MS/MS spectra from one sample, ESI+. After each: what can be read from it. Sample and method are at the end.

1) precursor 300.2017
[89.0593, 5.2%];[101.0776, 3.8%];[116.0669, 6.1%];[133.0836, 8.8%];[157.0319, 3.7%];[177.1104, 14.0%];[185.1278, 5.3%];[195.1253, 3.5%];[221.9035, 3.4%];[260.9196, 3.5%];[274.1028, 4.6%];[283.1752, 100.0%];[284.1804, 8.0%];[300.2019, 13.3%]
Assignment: The ion is C12H30NO7+. This ion alone may not settle the call. Estimated probability 0.94. Retention time: 2.1 min.

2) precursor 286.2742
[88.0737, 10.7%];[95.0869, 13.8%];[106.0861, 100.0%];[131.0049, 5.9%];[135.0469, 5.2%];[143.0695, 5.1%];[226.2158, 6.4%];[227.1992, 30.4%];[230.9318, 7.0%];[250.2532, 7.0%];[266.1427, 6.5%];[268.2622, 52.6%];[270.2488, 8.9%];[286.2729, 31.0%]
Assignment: The ion is C17H36NO2+. Estimated probability 0.99. Retention time: 5.2 min.
Possible structures for C17H35NO2 [M+H]+ (probability): 23% 2-[2-hydroxyethyl(tridec-1-enyl)amino]ethanol, CCCCCCCCCCCC=CN(CCO)CCO; 77% not listed

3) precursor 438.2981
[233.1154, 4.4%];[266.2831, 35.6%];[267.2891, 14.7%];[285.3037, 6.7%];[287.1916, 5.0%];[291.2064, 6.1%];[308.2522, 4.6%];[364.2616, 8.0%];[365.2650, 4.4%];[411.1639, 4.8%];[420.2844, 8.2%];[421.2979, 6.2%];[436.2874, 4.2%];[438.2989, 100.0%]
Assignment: The ion is C21H45NO6P+. Estimated probability 0.94. Retention time: 6.0 min.
Possible structures for C21H44NO6P [M+H]+ (probability): 12% CCCCCCCCCCCCCCCC(O)C(COP(=O)(O)OC)NC(C)=O; 88% not listed

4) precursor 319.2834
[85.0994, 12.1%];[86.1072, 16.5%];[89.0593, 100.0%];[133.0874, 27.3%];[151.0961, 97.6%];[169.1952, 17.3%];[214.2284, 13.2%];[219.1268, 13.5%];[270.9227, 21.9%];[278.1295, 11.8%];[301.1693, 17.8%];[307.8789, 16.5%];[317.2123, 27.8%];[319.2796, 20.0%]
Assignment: Main product ions: 169.1952 C12H25+, 151.0961 C6H15O4+, 85.0994 C6H13+. Ion C18H39O4+, likely [M+H]+ of C18H38O4; structure open. Class: Organooxygen compounds. Estimated probability 0.95. Retention time: 6.1 min.
Possible structures for C18H38O4 [M+H]+ (probability): 36% Triethylene Glycol Monododecyl Ether, CCCCCCCCCCCCOCCOCCOCCO; 3% 2-[2-[2-(2-methylundecoxy)ethoxy]ethoxy]ethanol, CCCCCCCCCC(C)COCCOCCOCCO; 61% not listed

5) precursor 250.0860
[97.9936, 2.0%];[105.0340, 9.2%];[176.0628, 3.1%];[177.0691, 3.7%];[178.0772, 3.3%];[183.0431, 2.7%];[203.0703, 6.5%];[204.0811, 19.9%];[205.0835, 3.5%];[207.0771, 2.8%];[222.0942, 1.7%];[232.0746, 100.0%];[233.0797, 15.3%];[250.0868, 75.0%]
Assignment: Main product ions: 232.0746 C16H10NO+, 204.0811 C15H10N+. The ion is C16H12NO2+. Possibly formed in the source. Estimated probability 1.00. Retention time: 7.3 min.

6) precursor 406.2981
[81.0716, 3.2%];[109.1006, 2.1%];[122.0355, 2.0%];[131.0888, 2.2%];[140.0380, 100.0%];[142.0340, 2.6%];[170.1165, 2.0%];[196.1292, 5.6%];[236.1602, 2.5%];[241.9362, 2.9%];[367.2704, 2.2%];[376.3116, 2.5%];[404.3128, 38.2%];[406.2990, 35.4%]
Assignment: Ion C21H44NO4S+, likely [M+H]+ of C21H43NO4S; structure open. Estimated probability 0.94. Retention time: 7.4 min.
Possible structures for C21H43NO4S [M+H]+ (probability): 30% 2-[methyl(octadecanoyl)amino]ethanesulfonic acid, CCCCCCCCCCCCCCCCCC(=O)N(C)CCS(=O)(=O)O; 29% 3-(octadecanoylamino)propane-1-sulfonic acid, CCCCCCCCCCCCCCCCCC(=O)NCCCS(=O)(=O)O; 41% not listed

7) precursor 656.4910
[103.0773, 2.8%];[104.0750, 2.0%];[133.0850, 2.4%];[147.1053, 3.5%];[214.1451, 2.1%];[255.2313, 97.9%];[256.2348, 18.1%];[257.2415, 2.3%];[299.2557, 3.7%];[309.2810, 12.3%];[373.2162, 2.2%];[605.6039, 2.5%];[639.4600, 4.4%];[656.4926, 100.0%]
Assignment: Assigned ions: 309.2810 C20H37O2+, 255.2313 C16H31O2+. Ion C33H70NO11+, likely [M+NH4]+ of C33H66O11; structure open. Estimated probability 0.93. Retention time: 7.4 min.
Possible structures for C33H66O11 [M+NH4]+ (probability): 21% CCCCCCCCCCCCCC(=O)OCCOCCOCCOCCOCCOCCOCCOCCOCCOC (in silico); 79% not listed

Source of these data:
Species: Homo sapiens
Mass spectrometer: maXis
Preparation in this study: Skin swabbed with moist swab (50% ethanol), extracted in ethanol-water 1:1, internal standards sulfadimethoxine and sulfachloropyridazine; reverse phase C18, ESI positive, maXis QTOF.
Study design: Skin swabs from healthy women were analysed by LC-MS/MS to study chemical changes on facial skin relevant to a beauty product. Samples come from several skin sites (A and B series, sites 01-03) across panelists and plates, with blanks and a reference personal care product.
Material: facial skin swab
Extract: ethanol-water 1:1
Clinical group: healthy
Method: C18 reverse phase, ESI positive, maXis
Project: Shiseido skin samples
Keywords: skin, beauty products
MassIVE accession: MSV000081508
